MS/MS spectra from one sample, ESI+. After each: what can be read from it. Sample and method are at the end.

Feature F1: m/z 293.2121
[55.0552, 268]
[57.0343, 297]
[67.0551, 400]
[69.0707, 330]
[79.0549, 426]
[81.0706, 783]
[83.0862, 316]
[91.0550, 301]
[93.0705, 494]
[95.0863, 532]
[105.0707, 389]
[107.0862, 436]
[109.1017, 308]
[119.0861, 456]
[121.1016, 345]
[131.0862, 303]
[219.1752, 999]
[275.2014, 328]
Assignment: Precursor ion composition C18H29O3+; no structure assigned. Retention time: 327 s.
Assigned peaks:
55.0552 = C4H7+
57.0343 = C3H5O+
67.0551 = C5H7+
69.0707 = C5H9+
79.0549 = C6H7+
81.0706 = C6H9+
83.0862 = C6H11+
91.0550 = C7H7+
93.0705 = C7H9+
95.0863 = C7H11+ (C11H18O3 lost)
105.0707 = C8H9+ (C10H20O3 lost)
107.0862 = C8H11+ (C10H18O3 lost)
109.1017 = C8H13+ (C10H16O3 lost)
119.0861 = C9H11+ (C9H18O3 lost)
131.0862 = C10H11+ (C8H18O3 lost)
219.1752 = C15H23O+ (C3H6O2 lost)
275.2014 = C18H27O2+ (H2O lost)

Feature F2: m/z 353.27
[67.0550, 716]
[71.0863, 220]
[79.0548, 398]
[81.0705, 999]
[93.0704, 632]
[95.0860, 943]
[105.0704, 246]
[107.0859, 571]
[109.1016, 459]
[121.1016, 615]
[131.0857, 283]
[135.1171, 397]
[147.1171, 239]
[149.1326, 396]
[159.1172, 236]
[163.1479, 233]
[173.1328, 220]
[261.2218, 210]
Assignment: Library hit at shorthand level: MG 18:3 | C21H36O4 | [M+H]+. Double-bond position and branching are not determined. Compound class: monoacylglycerol. Retention time: 329 s.
Assigned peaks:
67.0550 = C5H7+
79.0548 = C6H7+
81.0705 = C6H9+
93.0704 = C7H9+
95.0860 = C7H11+
105.0704 = C8H9+
107.0859 = C8H11+
109.1016 = C8H13+
131.0857 = C10H11+
147.1171 = C11H15+
149.1326 = C11H17+
159.1172 = C12H15+ (C9H22O4 lost)
163.1479 = C12H19+ (C9H18O4 lost)
173.1328 = C13H17+ (C8H20O4 lost)
261.2218 = C18H29O+ (C3H8O3 lost)

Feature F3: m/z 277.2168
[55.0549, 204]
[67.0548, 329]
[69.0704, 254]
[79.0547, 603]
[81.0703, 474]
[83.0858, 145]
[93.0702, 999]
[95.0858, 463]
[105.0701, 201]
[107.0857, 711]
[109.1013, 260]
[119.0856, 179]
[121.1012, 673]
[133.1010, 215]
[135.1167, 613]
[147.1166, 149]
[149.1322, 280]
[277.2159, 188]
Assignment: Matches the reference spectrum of FA 18:3;O: C18H30O3, ion [M+H-H2O]+. Only the carbons, unsaturation and extra oxygens of the chain are known. (fatty acid). Retention time: 329 s.
Assigned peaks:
55.0549 = C4H7+
67.0548 = C5H7+
69.0704 = C5H9+
79.0547 = C6H7+ (C12H22O2 lost)
81.0703 = C6H9+ (C12H20O2 lost)
83.0858 = C6H11+ (C12H18O2 lost)
93.0702 = C7H9+ (C11H20O2 lost)
95.0858 = C7H11+ (C11H18O2 lost)
105.0701 = C8H9+ (C10H20O2 lost)
107.0857 = C8H11+ (C10H18O2 lost)
109.1013 = C8H13+ (C10H16O2 lost)
119.0856 = C9H11+ (C9H18O2 lost)
147.1166 = C11H15+ (C7H14O2 lost)
149.1322 = C11H17+ (C7H12O2 lost)
277.2159 = precursor

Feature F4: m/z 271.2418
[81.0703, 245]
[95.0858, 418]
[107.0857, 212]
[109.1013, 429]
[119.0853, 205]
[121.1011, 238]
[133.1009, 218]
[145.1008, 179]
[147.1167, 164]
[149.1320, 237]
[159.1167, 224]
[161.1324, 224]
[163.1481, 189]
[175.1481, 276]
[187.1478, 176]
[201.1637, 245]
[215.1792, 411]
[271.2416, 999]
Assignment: Unknown. Retention time: 329 s.

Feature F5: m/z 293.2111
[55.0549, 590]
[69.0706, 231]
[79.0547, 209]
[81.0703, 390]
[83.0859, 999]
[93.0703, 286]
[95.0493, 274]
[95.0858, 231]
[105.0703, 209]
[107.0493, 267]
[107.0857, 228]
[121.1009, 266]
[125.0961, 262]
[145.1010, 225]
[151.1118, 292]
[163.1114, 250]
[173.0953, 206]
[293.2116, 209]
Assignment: Lipid FA 18:3;O2 (C18H30O4, [M+H-H2O]+), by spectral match. The places of the oxygens and of any double bond are not determined. Compound class: fatty acid. Retention time: 331 s.
Assigned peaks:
55.0549 = C4H7+
69.0706 = C5H9+
79.0547 = C6H7+
81.0703 = C6H9+
83.0859 = C6H11+
93.0703 = C7H9+
95.0493 = C6H7O+ (C12H22O2 lost)
95.0858 = C7H11+ (C11H18O3 lost)
105.0703 = C8H9+ (C10H20O3 lost)
107.0493 = C7H7O+ (C11H22O2 lost)
107.0857 = C8H11+ (C10H18O3 lost)
125.0961 = C8H13O+ (C10H16O2 lost)
145.1010 = C11H13+ (C7H16O3 lost)
151.1118 = C10H15O+ (C8H14O2 lost)
163.1114 = C11H15O+ (C7H14O2 lost)
293.2116 = precursor

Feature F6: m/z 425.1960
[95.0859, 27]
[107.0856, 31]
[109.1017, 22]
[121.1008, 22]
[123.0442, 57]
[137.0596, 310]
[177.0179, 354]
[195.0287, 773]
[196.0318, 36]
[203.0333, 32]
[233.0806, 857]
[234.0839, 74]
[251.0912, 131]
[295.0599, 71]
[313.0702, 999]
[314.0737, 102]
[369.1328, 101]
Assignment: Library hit: Monotesone B; C25H28O6; [M+H]+; CC(C)=CCc1c(O)c(CC=C(C)C)c2c(c1O)C(=O)CC(c1cc(O)cc(O)c1)O2. Compound class: Flavonoids. Retention time: 334 s.
Assigned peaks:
123.0442 = C7H7O2+
137.0596 = C8H9O2+
177.0179 = C9H5O4+
195.0287 = C9H7O5+
203.0333 = C11H7O4+
233.0806 = C13H13O4+ (C12H16O2 lost)
251.0912 = C13H15O5+ (C12H14O lost)
295.0599 = C17H11O5+ (C8H18O lost)
313.0702 = C17H13O6+ (C8H16 lost)
369.1328 = C21H21O6+ (C4H8 lost)

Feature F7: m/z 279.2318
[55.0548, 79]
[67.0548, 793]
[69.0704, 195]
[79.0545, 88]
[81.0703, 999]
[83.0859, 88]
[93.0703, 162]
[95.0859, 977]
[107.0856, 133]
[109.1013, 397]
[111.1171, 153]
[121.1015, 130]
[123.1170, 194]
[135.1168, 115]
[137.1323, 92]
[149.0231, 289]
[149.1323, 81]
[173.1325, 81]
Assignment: Lipid FA 18:2;O (C18H32O3, [M+H-H2O]+), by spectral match. The places of the oxygens and of any double bond are not determined. Belongs to fatty acid. Retention time: 335 s.
Assigned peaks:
55.0548 = C4H7+
67.0548 = C5H7+
69.0704 = C5H9+
79.0545 = C6H7+
81.0703 = C6H9+ (C12H22O2 lost)
83.0859 = C6H11+ (C12H20O2 lost)
93.0703 = C7H9+ (C11H22O2 lost)
95.0859 = C7H11+ (C11H20O2 lost)
107.0856 = C8H11+ (C10H20O2 lost)
109.1013 = C8H13+ (C10H18O2 lost)
123.1170 = C9H15+ (C9H16O2 lost)
137.1323 = C10H17+ (C8H14O2 lost)
149.1323 = C11H17+ (C7H14O2 lost)

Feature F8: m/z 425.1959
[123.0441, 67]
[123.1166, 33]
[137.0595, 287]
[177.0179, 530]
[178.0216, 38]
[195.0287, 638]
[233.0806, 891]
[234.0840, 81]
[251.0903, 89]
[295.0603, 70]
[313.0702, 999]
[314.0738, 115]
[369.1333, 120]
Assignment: Neutral formula C25H28O6 ([M+H]+); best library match Monotesone B, SMILES CC(C)=CCc1c(O)c(CC=C(C)C)c2c(c1O)C(=O)CC(c1cc(O)cc(O)c1)O2. Class: Flavonoids. Retention time: 338 s.
Assigned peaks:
123.0441 = C7H7O2+
137.0595 = C8H9O2+
177.0179 = C9H5O4+
195.0287 = C9H7O5+
233.0806 = C13H13O4+ (C12H16O2 lost)
295.0603 = C17H11O5+ (C8H18O lost)
313.0702 = C17H13O6+ (C8H16 lost)
369.1333 = C21H21O6+ (C4H8 lost)

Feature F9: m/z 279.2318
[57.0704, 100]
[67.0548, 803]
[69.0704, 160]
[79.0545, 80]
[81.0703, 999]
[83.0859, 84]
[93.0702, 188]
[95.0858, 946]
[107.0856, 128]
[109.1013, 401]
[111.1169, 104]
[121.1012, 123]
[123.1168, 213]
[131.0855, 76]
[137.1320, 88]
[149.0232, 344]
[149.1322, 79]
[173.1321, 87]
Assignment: [M+H-H2O]+ of FA 18:2;O, C18H32O3; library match, given at the level the spectrum supports. Only the carbons, unsaturation and extra oxygens of the chain are known. Class: fatty acid. Retention time: 339 s.
Assigned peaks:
57.0704 = C4H9+
67.0548 = C5H7+
69.0704 = C5H9+
79.0545 = C6H7+
81.0703 = C6H9+ (C12H22O2 lost)
83.0859 = C6H11+ (C12H20O2 lost)
93.0702 = C7H9+ (C11H22O2 lost)
95.0858 = C7H11+ (C11H20O2 lost)
107.0856 = C8H11+ (C10H20O2 lost)
109.1013 = C8H13+ (C10H18O2 lost)
123.1168 = C9H15+ (C9H16O2 lost)
131.0855 = C10H11+ (C8H20O2 lost)
137.1320 = C10H17+ (C8H14O2 lost)
149.1322 = C11H17+ (C7H14O2 lost)

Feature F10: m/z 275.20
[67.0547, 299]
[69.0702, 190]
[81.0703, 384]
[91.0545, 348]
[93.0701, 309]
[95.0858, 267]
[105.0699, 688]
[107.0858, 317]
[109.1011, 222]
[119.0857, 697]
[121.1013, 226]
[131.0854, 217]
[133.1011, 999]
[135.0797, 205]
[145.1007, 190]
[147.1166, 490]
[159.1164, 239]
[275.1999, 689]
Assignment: [M+H-H2O]+ of FA 18:4;O, C18H28O3; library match, given at the level the spectrum supports. (fatty acid). Retention time: 340 s.
Assigned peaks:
67.0547 = C5H7+
69.0702 = C5H9+
81.0703 = C6H9+ (C12H18O2 lost)
91.0545 = C7H7+ (C11H20O2 lost)
93.0701 = C7H9+ (C11H18O2 lost)
95.0858 = C7H11+ (C11H16O2 lost)
105.0699 = C8H9+ (C10H18O2 lost)
107.0858 = C8H11+ (C10H16O2 lost)
109.1011 = C8H13+ (C10H14O2 lost)
119.0857 = C9H11+ (C9H16O2 lost)
131.0854 = C10H11+ (C8H16O2 lost)
135.0797 = C9H11O+ (C9H16O lost)
145.1007 = C11H13+ (C7H14O2 lost)
147.1166 = C11H15+ (C7H12O2 lost)
159.1164 = C12H15+ (C6H12O2 lost)
275.1999 = precursor

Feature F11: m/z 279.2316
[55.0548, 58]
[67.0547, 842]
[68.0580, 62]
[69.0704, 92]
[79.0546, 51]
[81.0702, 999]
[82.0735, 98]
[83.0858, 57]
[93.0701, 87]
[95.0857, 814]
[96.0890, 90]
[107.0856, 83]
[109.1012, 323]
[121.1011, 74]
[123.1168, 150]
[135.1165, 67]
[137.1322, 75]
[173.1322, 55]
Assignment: C18H32O3, seen as [M+H-H2O]+: FA 18:2;O. (fatty acid). Retention time: 340 s.
Assigned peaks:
55.0548 = C4H7+
67.0547 = C5H7+
69.0704 = C5H9+
79.0546 = C6H7+
81.0702 = C6H9+ (C12H22O2 lost)
83.0858 = C6H11+ (C12H20O2 lost)
93.0701 = C7H9+ (C11H22O2 lost)
95.0857 = C7H11+ (C11H20O2 lost)
107.0856 = C8H11+ (C10H20O2 lost)
109.1012 = C8H13+ (C10H18O2 lost)
123.1168 = C9H15+ (C9H16O2 lost)
137.1322 = C10H17+ (C8H14O2 lost)

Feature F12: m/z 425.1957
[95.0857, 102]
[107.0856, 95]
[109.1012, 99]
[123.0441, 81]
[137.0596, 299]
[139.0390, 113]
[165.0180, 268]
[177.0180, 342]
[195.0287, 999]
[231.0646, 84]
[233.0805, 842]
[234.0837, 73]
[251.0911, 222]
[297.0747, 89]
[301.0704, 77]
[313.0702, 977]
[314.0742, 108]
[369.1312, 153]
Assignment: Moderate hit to Monotesone B, CC(C)=CCc1c(O)c(CC=C(C)C)c2c(c1O)C(=O)CC(c1cc(O)cc(O)c1)O2; C25H28O6 as [M+H]+. The formula is firmer than the structure. (Phenylpropanoids and polyketides / Flavonoids). Retention time: 341 s.
Assigned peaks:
123.0441 = C7H7O2+
137.0596 = C8H9O2+
165.0180 = C8H5O4+
177.0180 = C9H5O4+
195.0287 = C9H7O5+
231.0646 = C13H11O4+ (C12H18O2 lost)
233.0805 = C13H13O4+ (C12H16O2 lost)
251.0911 = C13H15O5+ (C12H14O lost)
301.0704 = C16H13O6+ (C9H16 lost)
313.0702 = C17H13O6+ (C8H16 lost)

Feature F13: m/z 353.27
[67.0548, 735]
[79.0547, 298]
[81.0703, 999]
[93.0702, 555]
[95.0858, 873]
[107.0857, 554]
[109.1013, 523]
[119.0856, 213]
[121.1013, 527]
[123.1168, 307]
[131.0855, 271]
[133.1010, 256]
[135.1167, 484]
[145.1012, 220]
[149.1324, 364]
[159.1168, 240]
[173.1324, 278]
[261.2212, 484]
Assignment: C21H36O4, seen as [M+H]+: MG 18:3. Compound class: monoacylglycerol. Retention time: 342 s.
Assigned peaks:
67.0548 = C5H7+
79.0547 = C6H7+
81.0703 = C6H9+
93.0702 = C7H9+
95.0858 = C7H11+
107.0857 = C8H11+
109.1013 = C8H13+
119.0856 = C9H11+
123.1168 = C9H15+
131.0855 = C10H11+
145.1012 = C11H13+
149.1324 = C11H17+
159.1168 = C12H15+ (C9H22O4 lost)
173.1324 = C13H17+ (C8H20O4 lost)
261.2212 = C18H29O+ (C3H8O3 lost)

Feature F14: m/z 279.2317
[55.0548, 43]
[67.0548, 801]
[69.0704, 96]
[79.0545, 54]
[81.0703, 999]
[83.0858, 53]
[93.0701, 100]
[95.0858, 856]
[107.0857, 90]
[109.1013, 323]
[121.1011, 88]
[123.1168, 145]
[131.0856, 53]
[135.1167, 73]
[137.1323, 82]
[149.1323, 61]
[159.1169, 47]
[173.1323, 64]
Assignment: C18H30O2, seen as [M+H]+: FA 18:3. Belongs to fatty acid. Retention time: 343 s.
Assigned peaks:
55.0548 = C4H7+
67.0548 = C5H7+
69.0704 = C5H9+
79.0545 = C6H7+
81.0703 = C6H9+ (C12H22O2 lost)
83.0858 = C6H11+ (C12H20O2 lost)
93.0701 = C7H9+ (C11H22O2 lost)
95.0858 = C7H11+ (C11H20O2 lost)
107.0857 = C8H11+ (C10H20O2 lost)
109.1013 = C8H13+ (C10H18O2 lost)
123.1168 = C9H15+ (C9H16O2 lost)
131.0856 = C10H11+ (C8H20O2 lost)
137.1323 = C10H17+ (C8H14O2 lost)
149.1323 = C11H17+ (C7H14O2 lost)

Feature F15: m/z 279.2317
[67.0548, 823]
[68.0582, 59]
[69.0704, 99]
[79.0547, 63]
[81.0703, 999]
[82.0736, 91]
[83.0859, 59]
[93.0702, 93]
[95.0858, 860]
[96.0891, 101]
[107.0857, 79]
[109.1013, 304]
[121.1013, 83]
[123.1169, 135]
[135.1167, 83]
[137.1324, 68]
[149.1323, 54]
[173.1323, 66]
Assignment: Lipid FA 18:2;O (C18H32O3, [M+H-H2O]+), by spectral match. Only the carbons, unsaturation and extra oxygens of the chain are known. (fatty acid). Retention time: 343 s.
Assigned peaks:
67.0548 = C5H7+
69.0704 = C5H9+
79.0547 = C6H7+
81.0703 = C6H9+ (C12H22O2 lost)
83.0859 = C6H11+ (C12H20O2 lost)
93.0702 = C7H9+ (C11H22O2 lost)
95.0858 = C7H11+ (C11H20O2 lost)
107.0857 = C8H11+ (C10H20O2 lost)
109.1013 = C8H13+ (C10H18O2 lost)
123.1169 = C9H15+ (C9H16O2 lost)
137.1324 = C10H17+ (C8H14O2 lost)
149.1323 = C11H17+ (C7H14O2 lost)

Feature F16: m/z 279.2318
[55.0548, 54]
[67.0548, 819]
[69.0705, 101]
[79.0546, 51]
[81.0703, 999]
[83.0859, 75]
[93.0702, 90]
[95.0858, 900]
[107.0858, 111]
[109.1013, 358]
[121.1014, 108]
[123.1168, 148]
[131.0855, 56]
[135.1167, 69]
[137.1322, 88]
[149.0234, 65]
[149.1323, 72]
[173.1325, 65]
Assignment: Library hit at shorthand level: FA 18:2;O | C18H32O3 | [M+H-H2O]+. Belongs to fatty acid. Retention time: 346 s.
Assigned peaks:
55.0548 = C4H7+
67.0548 = C5H7+
69.0705 = C5H9+
79.0546 = C6H7+
81.0703 = C6H9+ (C12H22O2 lost)
83.0859 = C6H11+ (C12H20O2 lost)
93.0702 = C7H9+ (C11H22O2 lost)
95.0858 = C7H11+ (C11H20O2 lost)
107.0858 = C8H11+ (C10H20O2 lost)
109.1013 = C8H13+ (C10H18O2 lost)
123.1168 = C9H15+ (C9H16O2 lost)
131.0855 = C10H11+ (C8H20O2 lost)
137.1322 = C10H17+ (C8H14O2 lost)
149.1323 = C11H17+ (C7H14O2 lost)

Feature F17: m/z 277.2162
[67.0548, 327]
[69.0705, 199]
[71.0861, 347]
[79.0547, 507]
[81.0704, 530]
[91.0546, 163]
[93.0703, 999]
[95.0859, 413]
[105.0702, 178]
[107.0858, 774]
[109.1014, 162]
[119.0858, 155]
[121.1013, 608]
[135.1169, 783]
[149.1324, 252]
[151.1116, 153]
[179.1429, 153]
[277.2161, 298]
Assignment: C18H30O3, seen as [M+H-H2O]+: FA 18:3;O. Class: fatty acid. Retention time: 350 s.
Assigned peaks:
67.0548 = C5H7+
69.0705 = C5H9+
71.0861 = C5H11+
79.0547 = C6H7+ (C12H22O2 lost)
81.0704 = C6H9+ (C12H20O2 lost)
91.0546 = C7H7+ (C11H22O2 lost)
93.0703 = C7H9+ (C11H20O2 lost)
95.0859 = C7H11+ (C11H18O2 lost)
105.0702 = C8H9+ (C10H20O2 lost)
107.0858 = C8H11+ (C10H18O2 lost)
109.1014 = C8H13+ (C10H16O2 lost)
119.0858 = C9H11+ (C9H18O2 lost)
149.1324 = C11H17+ (C7H12O2 lost)
151.1116 = C10H15O+ (C8H14O lost)
179.1429 = C12H19O+ (C6H10O lost)
277.2161 = precursor

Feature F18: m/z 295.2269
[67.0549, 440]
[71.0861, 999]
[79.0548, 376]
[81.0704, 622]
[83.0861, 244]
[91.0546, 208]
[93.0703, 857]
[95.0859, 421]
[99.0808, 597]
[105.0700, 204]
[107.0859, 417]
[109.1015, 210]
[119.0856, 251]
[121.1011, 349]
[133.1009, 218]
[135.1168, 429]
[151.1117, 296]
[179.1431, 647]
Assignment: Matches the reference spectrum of FA 18:3;O: C18H30O3, ion [M+H]+. Only the carbons, unsaturation and extra oxygens of the chain are known. (fatty acid). Retention time: 350 s.
Assigned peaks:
67.0549 = C5H7+
71.0861 = C5H11+
79.0548 = C6H7+
81.0704 = C6H9+
83.0861 = C6H11+
91.0546 = C7H7+
93.0703 = C7H9+
95.0859 = C7H11+
99.0808 = C6H11O+ (C12H20O2 lost)
105.0700 = C8H9+ (C10H22O3 lost)
107.0859 = C8H11+ (C10H20O3 lost)
109.1015 = C8H13+ (C10H18O3 lost)
119.0856 = C9H11+ (C9H20O3 lost)
151.1117 = C10H15O+ (C8H16O2 lost)
179.1431 = C12H19O+ (C6H12O2 lost)

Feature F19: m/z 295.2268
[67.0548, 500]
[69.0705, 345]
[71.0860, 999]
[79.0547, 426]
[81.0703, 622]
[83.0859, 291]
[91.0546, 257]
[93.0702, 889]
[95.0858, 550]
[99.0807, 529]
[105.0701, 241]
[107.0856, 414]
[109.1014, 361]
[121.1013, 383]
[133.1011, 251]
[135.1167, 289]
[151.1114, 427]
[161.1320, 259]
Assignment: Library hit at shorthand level: FA 18:3;O | C18H30O3 | [M+H]+. (fatty acid). Retention time: 354 s.
Assigned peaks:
67.0548 = C5H7+
69.0705 = C5H9+
71.0860 = C5H11+
79.0547 = C6H7+
81.0703 = C6H9+
83.0859 = C6H11+
91.0546 = C7H7+
93.0702 = C7H9+
95.0858 = C7H11+
99.0807 = C6H11O+ (C12H20O2 lost)
105.0701 = C8H9+ (C10H22O3 lost)
107.0856 = C8H11+ (C10H20O3 lost)
109.1014 = C8H13+ (C10H18O3 lost)
151.1114 = C10H15O+ (C8H16O2 lost)
161.1320 = C12H17+ (C6H14O3 lost)

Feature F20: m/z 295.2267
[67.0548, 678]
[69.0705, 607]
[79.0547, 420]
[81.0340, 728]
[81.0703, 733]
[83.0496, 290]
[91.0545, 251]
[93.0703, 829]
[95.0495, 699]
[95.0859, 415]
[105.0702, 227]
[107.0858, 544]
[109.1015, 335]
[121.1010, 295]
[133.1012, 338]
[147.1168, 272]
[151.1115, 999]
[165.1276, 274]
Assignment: FA 18:3;O, C18H30O3, [M+H]+ (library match). Class: fatty acid. Retention time: 357 s.
Assigned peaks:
67.0548 = C5H7+
69.0705 = C5H9+
79.0547 = C6H7+
81.0340 = C5H5O+
81.0703 = C6H9+
83.0496 = C5H7O+
91.0545 = C7H7+
93.0703 = C7H9+
95.0495 = C6H7O+
95.0859 = C7H11+
105.0702 = C8H9+ (C10H22O3 lost)
107.0858 = C8H11+ (C10H20O3 lost)
109.1015 = C8H13+ (C10H18O3 lost)
147.1168 = C11H15+ (C7H16O3 lost)
151.1115 = C10H15O+ (C8H16O2 lost)
165.1276 = C11H17O+ (C7H14O2 lost)

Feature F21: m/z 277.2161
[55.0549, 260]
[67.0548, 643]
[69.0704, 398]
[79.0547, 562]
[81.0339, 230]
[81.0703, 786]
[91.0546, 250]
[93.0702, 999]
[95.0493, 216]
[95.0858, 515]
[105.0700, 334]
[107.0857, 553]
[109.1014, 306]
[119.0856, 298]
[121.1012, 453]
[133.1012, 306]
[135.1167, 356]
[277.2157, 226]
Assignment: FA 18:4, C18H28O2, [M+H]+ (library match). (fatty acid). Retention time: 360 s.
Assigned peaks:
55.0549 = C4H7+
67.0548 = C5H7+
69.0704 = C5H9+
79.0547 = C6H7+ (C12H22O2 lost)
81.0339 = C5H5O+ (C13H24O lost)
81.0703 = C6H9+ (C12H20O2 lost)
91.0546 = C7H7+ (C11H22O2 lost)
93.0702 = C7H9+ (C11H20O2 lost)
95.0493 = C6H7O+ (C12H22O lost)
95.0858 = C7H11+ (C11H18O2 lost)
105.0700 = C8H9+ (C10H20O2 lost)
107.0857 = C8H11+ (C10H18O2 lost)
109.1014 = C8H13+ (C10H16O2 lost)
119.0856 = C9H11+ (C9H18O2 lost)
277.2157 = precursor

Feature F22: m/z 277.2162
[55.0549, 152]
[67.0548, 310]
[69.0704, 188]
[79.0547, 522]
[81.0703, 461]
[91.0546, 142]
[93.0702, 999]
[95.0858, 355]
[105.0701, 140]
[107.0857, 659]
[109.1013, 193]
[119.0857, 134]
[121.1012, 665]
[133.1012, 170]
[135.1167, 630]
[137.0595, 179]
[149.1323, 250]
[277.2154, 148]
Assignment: [M+H-H2O]+ of FA 18:3;O, C18H30O3; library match, given at the level the spectrum supports. Compound class: fatty acid. Retention time: 370 s.
Assigned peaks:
55.0549 = C4H7+
67.0548 = C5H7+
69.0704 = C5H9+
79.0547 = C6H7+ (C12H22O2 lost)
81.0703 = C6H9+ (C12H20O2 lost)
91.0546 = C7H7+ (C11H22O2 lost)
93.0702 = C7H9+ (C11H20O2 lost)
95.0858 = C7H11+ (C11H18O2 lost)
105.0701 = C8H9+ (C10H20O2 lost)
107.0857 = C8H11+ (C10H18O2 lost)
109.1013 = C8H13+ (C10H16O2 lost)
119.0857 = C9H11+ (C9H18O2 lost)
137.0595 = C8H9O2+ (C10H20 lost)
149.1323 = C11H17+ (C7H12O2 lost)
277.2154 = precursor

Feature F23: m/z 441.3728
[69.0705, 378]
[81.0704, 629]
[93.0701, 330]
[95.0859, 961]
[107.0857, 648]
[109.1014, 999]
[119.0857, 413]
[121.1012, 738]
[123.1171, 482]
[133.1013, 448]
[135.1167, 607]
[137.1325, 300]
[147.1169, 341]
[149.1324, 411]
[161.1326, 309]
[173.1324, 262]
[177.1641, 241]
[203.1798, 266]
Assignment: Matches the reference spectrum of Protopanaxatriol. Formula C30H52O4, ion [M+H-2H2O]+, structure CC(C)=CCCC(C)(O)C1CCC2(C)C1C(O)CC1C3(C)CCC(O)C(C)(C)C3C(O)CC12C. (Lipids and lipid-like molecules / Prenol lipids). Retention time: 373 s.
Assigned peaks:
69.0705 = C5H9+
81.0704 = C6H9+
93.0701 = C7H9+
95.0859 = C7H11+
107.0857 = C8H11+
109.1014 = C8H13+
119.0857 = C9H11+
123.1171 = C9H15+
147.1169 = C11H15+
149.1324 = C11H17+
161.1326 = C12H17+
173.1324 = C13H17+

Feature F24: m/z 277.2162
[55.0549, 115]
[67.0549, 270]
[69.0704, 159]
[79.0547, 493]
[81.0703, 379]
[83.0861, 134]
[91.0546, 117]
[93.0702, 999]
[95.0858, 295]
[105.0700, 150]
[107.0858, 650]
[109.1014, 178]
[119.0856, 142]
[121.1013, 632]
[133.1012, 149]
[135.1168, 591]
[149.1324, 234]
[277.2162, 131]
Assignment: C18H30O3, seen as [M+H-H2O]+: FA 18:3;O. The places of the oxygens and of any double bond are not determined. Belongs to fatty acid. Retention time: 374 s.
Assigned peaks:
55.0549 = C4H7+
67.0549 = C5H7+
69.0704 = C5H9+
79.0547 = C6H7+ (C12H22O2 lost)
81.0703 = C6H9+ (C12H20O2 lost)
83.0861 = C6H11+ (C12H18O2 lost)
91.0546 = C7H7+ (C11H22O2 lost)
93.0702 = C7H9+ (C11H20O2 lost)
95.0858 = C7H11+ (C11H18O2 lost)
105.0700 = C8H9+ (C10H20O2 lost)
107.0858 = C8H11+ (C10H18O2 lost)
109.1014 = C8H13+ (C10H16O2 lost)
119.0856 = C9H11+ (C9H18O2 lost)
149.1324 = C11H17+ (C7H12O2 lost)
277.2162 = precursor

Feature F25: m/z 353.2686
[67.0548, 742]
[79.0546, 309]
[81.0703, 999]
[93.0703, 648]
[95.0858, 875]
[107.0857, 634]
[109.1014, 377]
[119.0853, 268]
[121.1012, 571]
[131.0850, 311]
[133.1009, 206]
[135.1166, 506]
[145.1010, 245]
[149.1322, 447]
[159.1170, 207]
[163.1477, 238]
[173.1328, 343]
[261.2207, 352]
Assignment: Lipid MG 18:3 (C21H36O4, [M+H]+), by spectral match. Class: monoacylglycerol. Retention time: 375 s.
Assigned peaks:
67.0548 = C5H7+
79.0546 = C6H7+
81.0703 = C6H9+
93.0703 = C7H9+
95.0858 = C7H11+
107.0857 = C8H11+
109.1014 = C8H13+
119.0853 = C9H11+
131.0850 = C10H11+
145.1010 = C11H13+
149.1322 = C11H17+
159.1170 = C12H15+ (C9H22O4 lost)
163.1477 = C12H19+ (C9H18O4 lost)
173.1328 = C13H17+ (C8H20O4 lost)
261.2207 = C18H29O+ (C3H8O3 lost)

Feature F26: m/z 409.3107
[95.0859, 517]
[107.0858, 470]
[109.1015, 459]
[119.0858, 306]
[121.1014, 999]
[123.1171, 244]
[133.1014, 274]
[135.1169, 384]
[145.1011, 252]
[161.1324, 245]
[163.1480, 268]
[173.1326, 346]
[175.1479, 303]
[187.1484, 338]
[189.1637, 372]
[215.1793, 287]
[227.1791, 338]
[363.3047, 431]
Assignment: No annotation. Retention time: 377 s.

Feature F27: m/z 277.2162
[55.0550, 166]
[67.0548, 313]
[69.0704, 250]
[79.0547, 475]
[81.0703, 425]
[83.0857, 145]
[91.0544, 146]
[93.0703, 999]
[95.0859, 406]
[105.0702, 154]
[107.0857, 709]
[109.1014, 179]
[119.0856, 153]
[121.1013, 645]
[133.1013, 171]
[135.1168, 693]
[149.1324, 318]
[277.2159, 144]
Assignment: Lipid FA 18:3;O (C18H30O3, [M+H-H2O]+), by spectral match. Class: fatty acid. Retention time: 377 s.
Assigned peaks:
55.0550 = C4H7+
67.0548 = C5H7+
69.0704 = C5H9+
79.0547 = C6H7+ (C12H22O2 lost)
81.0703 = C6H9+ (C12H20O2 lost)
83.0857 = C6H11+ (C12H18O2 lost)
91.0544 = C7H7+ (C11H22O2 lost)
93.0703 = C7H9+ (C11H20O2 lost)
95.0859 = C7H11+ (C11H18O2 lost)
105.0702 = C8H9+ (C10H20O2 lost)
107.0857 = C8H11+ (C10H18O2 lost)
109.1014 = C8H13+ (C10H16O2 lost)
119.0856 = C9H11+ (C9H18O2 lost)
149.1324 = C11H17+ (C7H12O2 lost)
277.2159 = precursor

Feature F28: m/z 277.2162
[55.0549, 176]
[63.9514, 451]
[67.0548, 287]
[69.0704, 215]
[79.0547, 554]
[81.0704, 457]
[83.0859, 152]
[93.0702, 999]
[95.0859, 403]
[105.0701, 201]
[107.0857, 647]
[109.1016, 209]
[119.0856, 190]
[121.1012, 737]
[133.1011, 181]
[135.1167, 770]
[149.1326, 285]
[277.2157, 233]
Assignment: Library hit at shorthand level: FA 18:3;O | C18H30O3 | [M+H-H2O]+. (fatty acid). Retention time: 381 s.
Assigned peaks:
55.0549 = C4H7+
67.0548 = C5H7+
69.0704 = C5H9+
79.0547 = C6H7+ (C12H22O2 lost)
81.0704 = C6H9+ (C12H20O2 lost)
83.0859 = C6H11+ (C12H18O2 lost)
93.0702 = C7H9+ (C11H20O2 lost)
95.0859 = C7H11+ (C11H18O2 lost)
105.0701 = C8H9+ (C10H20O2 lost)
107.0857 = C8H11+ (C10H18O2 lost)
109.1016 = C8H13+ (C10H16O2 lost)
119.0856 = C9H11+ (C9H18O2 lost)
149.1326 = C11H17+ (C7H12O2 lost)
277.2157 = precursor

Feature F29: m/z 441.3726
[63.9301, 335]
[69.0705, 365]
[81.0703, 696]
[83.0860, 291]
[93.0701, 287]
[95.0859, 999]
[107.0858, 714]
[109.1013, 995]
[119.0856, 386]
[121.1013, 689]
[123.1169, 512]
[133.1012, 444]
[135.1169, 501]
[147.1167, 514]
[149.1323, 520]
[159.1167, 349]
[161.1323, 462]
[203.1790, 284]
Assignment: Protopanaxatriol, C30H52O4, [M+H-2H2O]+, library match (level 2). SMILES CC(C)=CCCC(C)(O)C1CCC2(C)C1C(O)CC1C3(C)CCC(O)C(C)(C)C3C(O)CC12C. Belongs to Prenol lipids. Retention time: 384 s.
Assigned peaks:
69.0705 = C5H9+
81.0703 = C6H9+
83.0860 = C6H11+
93.0701 = C7H9+
95.0859 = C7H11+
107.0858 = C8H11+
109.1013 = C8H13+
119.0856 = C9H11+
123.1169 = C9H15+
147.1167 = C11H15+
149.1323 = C11H17+
159.1167 = C12H15+
161.1323 = C12H17+

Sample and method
Species: Euphorbiaceae
Instrument: Q-Exactive Plus
Preparation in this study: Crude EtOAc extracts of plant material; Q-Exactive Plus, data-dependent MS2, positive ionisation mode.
Sample: material: plant crude extract; setting: New Caledonia; extract: ethyl acetate; method: Q-Exactive Plus, ddMS2, positive mode
Title: New Caledonian Euphorbiaceae part1
